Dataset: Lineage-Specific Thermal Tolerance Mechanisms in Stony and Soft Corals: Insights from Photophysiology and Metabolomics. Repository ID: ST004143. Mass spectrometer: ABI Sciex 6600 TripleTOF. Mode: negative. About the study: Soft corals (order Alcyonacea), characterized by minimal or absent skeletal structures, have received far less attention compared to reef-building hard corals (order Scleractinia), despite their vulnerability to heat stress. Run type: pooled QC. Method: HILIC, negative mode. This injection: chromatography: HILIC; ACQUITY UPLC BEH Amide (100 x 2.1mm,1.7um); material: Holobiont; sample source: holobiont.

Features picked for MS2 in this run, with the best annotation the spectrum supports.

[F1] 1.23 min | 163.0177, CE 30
61.9899 : 4, 79.9606 : 38, 80.9665 : 100 [HO3S- (loss of C4H6N2)], 136.0073 : 25 [C3H6NO3S- (loss of HCN)]
Which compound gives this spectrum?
Ion C4H7N2O3S-, likely [M-H]- of C4H8N2O3S; structure open.
Chance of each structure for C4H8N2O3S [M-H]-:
0.24 2-(cyanomethylamino)ethanesulfonic acid, N#CCNCCS(=O)(=O)O
0.04 N#CC(N)CCS(=O)(=O)O (in silico)
0.72 other

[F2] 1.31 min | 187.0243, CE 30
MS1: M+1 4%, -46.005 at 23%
69.0330 : 9, 71.0136 : 4 [C3H3O2- (loss of C4H4O4)], 87.0083 : 8 [C3H3O3- (loss of C4H4O3)], 97.0302 : 21 [C5H5O2- (loss of C2H2O4)], 99.0084 : 100 [C4H3O3- (loss of C3H4O3)]
Annotation?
Composition C7H7O6-; not identified further.

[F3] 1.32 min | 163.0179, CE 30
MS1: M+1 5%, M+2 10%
79.9575 : 34, 80.9660 : 100 [HO3S- (loss of C4H6N2)], 136.0071 : 25 [C3H6NO3S- (loss of HCN)]
Best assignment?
Ion C4H7N2O3S-, likely [M-H]- of C4H8N2O3S; structure open.
Chance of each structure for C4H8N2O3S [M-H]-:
0.24 2-(cyanomethylamino)ethanesulfonic acid, N#CCNCCS(=O)(=O)O
0.04 N#CC(N)CCS(=O)(=O)O (in silico)
0.72 other

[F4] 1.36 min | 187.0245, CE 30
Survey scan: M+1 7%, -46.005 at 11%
69.0355 : 6 [C4H5O- (loss of C3H2O5)], 71.0140 : 7 [C3H3O2- (loss of C4H4O4)], 87.0101 : 10 [C3H3O3- (loss of C4H4O3)], 97.0301 : 9 [C5H5O2- (loss of C2H2O4)], 99.0099 : 100 [C4H3O3- (loss of C3H4O3)]
Annotation?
Composition C7H7O6-; not identified further.

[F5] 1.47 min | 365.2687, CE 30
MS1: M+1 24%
329.2433 : 3, 347.2581 : 100 [C22H35O3- (loss of H2O)], 365.2637 : 15
Best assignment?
Ion C22H37O4-, likely [M-H]- of C22H38O4; structure open. Likely class: Fatty Acyls.

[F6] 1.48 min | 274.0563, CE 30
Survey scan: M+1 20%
45.0052 : 3, 75.0079 : 100 [C2H3O3- (loss of C8H9NO5)], 85.0026 : 3, 103.0033 : 34 [C3H3O4- (loss of C7H9NO4)], 121.0334 : 4, 123.0463 : 9 [C7H7O2- (loss of C3H5NO6)], 150.0554 : 51 [C8H8NO2- (loss of C2H4O6)]
Which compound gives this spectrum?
Ion C10H12NO8-; neutral C10H13NO8, RDBE 5; structure open.

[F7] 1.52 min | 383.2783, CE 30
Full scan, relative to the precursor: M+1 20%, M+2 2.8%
347.2575 : 100 [C22H35O3- (loss of 2 H2O)], 365.2688 : 8 [C22H37O4- (loss of H2O)]
Annotation?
Ion C22H39O5-, likely [M-H]- of C22H40O5; structure open. Likely class: Fatty Acyls.
Chance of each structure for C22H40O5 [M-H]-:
0.07 CCCCC(C)(O)CC=CC1C(O)CC(=O)C1CCCCCCC(O)CO
0.04 CCCCC(C)CC(O)CCC1C(O)CC(=O)C1CCCCCCC(=O)O (in silico)
0.89 other

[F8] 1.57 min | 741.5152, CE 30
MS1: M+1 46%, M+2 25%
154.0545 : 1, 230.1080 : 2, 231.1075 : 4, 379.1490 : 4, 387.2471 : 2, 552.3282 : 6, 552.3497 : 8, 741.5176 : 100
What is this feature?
No confident match or formula.

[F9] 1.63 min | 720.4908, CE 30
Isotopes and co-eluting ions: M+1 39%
203.1819 : 1, 257.2244 : 4, 301.2188 : 25 [C20H29O2-], 303.2201 : 1, 418.2730 : 1 [C21H41NO5P-], 436.2736 : 5, 436.2882 : 3, 619.3844 : 2, 720.5007 : 100 [C41H71NO7P- precursor]
What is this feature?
Ion C41H71NO7P-, likely [M-H]- of C41H72NO7P; structure open.

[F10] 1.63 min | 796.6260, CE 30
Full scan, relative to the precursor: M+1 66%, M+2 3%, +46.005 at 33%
89.0230 : 1 [C3H5O3-], 179.0571 : 3 [C6H11O6-], 616.5318 : 2 [C39H70NO4- (loss of C7H16O5)], 616.5596 : 10, 634.5770 : 5 [C40H76NO4- (loss of C6H10O5)], 751.2226 : 1, 764.5332 : 1, 782.6168 : 6 [C45H84NO9- (loss of CH2)], 796.6265 : 100 [C46H86NO9- precursor]
Annotation?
Composition C46H86NO9-; not identified further. Likely class: Sphingolipids.

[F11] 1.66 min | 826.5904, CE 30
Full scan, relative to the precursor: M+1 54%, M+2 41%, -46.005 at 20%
303.2324 : 7 [C20H31O2-], 466.3366 : 3, 752.5565 : 100 [C43H79NO7P- (loss of C3H6O2)], 776.5771 : 3, 826.5826 : 16
Best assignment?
Composition C46H85NO9P-; not identified further. Likely class: Glycerophospholipids.

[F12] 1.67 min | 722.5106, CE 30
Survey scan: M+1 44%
303.2324 : 38 [C20H31O2-], 418.2704 : 1, 436.2802 : 4 [C21H43NO6P-], 722.5130 : 100 [C41H73NO7P- precursor]
What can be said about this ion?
Ion C41H73NO7P-, likely [M-H]- of C41H74NO7P; structure open. Likely class: Glycerophospholipids.

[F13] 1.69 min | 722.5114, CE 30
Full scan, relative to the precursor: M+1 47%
303.2315 : 40 [C20H31O2-], 436.2825 : 5 [C21H43NO6P-], 722.5162 : 100 [C41H73NO7P- precursor]
Which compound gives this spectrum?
Ion C41H73NO7P-, likely [M-H]- of C41H74NO7P; structure open. Likely class: Glycerophospholipids.

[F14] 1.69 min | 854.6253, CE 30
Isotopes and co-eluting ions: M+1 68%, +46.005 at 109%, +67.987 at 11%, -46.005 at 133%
780.5903 : 100 [C45H83NO7P- (loss of C3H6O2)], 794.6201 : 6, 854.6326 : 9 [C48H89NO9P- precursor]
Best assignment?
Composition C48H89NO9P-; not identified further.

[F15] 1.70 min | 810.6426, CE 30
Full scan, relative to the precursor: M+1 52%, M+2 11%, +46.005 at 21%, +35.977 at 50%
119.0343 : 1 [C4H7O4-], 179.0551 : 1 [C6H11O6-], 630.5870 : 4 [C41H76NO3- (loss of C6H12O6)], 648.5867 : 1, 783.5363 : 1, 810.6452 : 100 [C47H88NO9- precursor]
Annotation?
[M-H]- of HexCer 41:2;O3, C47H89NO9.

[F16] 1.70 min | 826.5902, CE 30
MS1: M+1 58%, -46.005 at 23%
303.2304 : 4, 752.5609 : 100 [C43H79NO7P- (loss of C3H6O2)], 810.6457 : 7
Which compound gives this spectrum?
Composition C46H85NO9P-; not identified further. Likely class: Glycerophospholipids.

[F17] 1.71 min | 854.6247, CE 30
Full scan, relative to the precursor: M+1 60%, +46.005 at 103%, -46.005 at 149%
303.2331 : 4 [C20H31O2-], 780.5938 : 100, 794.6138 : 9, 812.5668 : 5, 854.6188 : 4 [C48H89NO9P- precursor]
What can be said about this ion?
Composition C48H89NO9P-; not identified further. Likely class: Glycerophospholipids.

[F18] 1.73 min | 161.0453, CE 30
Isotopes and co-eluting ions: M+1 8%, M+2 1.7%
41.0036 : 13 [C2HO- (loss of C4H8O4)], 41.0069 : 6, 43.0209 : 13, 44.9985 : 6 [CHO2- (loss of C5H8O3)], 57.0348 : 100 [C3H5O- (loss of C3H4O4)], 59.0146 : 52 [C2H3O2- (loss of C4H6O3)], 69.0346 : 16 [C4H5O- (loss of C2H4O4)], 71.0129 : 40 [C3H3O2- (loss of C3H6O3)], 73.0277 : 6, 85.0304 : 5 [C4H5O2- (loss of C2H4O3)], 97.0275 : 14, 116.9351 : 4
What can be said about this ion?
Composition C6H9O5-; not identified further.

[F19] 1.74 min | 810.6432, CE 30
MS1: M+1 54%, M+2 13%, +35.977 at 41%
630.5836 : 4 [C41H76NO3- (loss of C6H12O6)], 648.5941 : 2 [C41H78NO4- (loss of C6H10O5)], 808.0646 : 1, 810.6472 : 100 [C47H88NO9- precursor]
Best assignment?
Ion C47H88NO9-, likely [M-H]- of C47H89NO9; structure open. Likely class: Sphingolipids.

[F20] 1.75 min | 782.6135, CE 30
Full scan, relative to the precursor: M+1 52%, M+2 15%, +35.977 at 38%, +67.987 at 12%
89.0249 : 1 [C3H5O3-], 602.5475 : 5 [C39H72NO3- (loss of C6H12O6)], 620.5699 : 1, 722.5095 : 3, 722.5366 : 1, 782.6179 : 100 [C45H84NO9- precursor]
Identity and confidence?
Ion C45H84NO9-, likely [M-H]- of C45H85NO9; structure open. Likely class: Sphingolipids.

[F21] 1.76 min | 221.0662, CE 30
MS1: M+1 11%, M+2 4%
59.0144 : 100 [C2H3O2- (loss of C6H10O5)], 71.0139 : 13 [C3H3O2- (loss of C5H10O5)], 73.0281 : 4 [C3H5O2- (loss of C5H8O5)]
Best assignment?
Ion C8H13O7-, likely [M-H]- of C8H14O7; structure open.
Chance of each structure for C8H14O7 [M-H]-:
0.11 CC(=O)OC(C(=O)CO)C(O)C(O)CO (in silico)
0.03 [(3S,4R,5R)-3,4,5,6-tetrahydroxy-2-oxohexyl] acetate, CC(=O)OCC(=O)C(O)C(O)C(O)CO
0.86 other

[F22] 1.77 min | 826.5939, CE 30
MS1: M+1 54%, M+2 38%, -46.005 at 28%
303.2326 : 4 [C20H31O2-], 752.5603 : 100 [C43H79NO7P- (loss of C3H6O2)]
Which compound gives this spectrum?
Composition C46H85NO9P-; not identified further. Likely class: Glycerophospholipids.
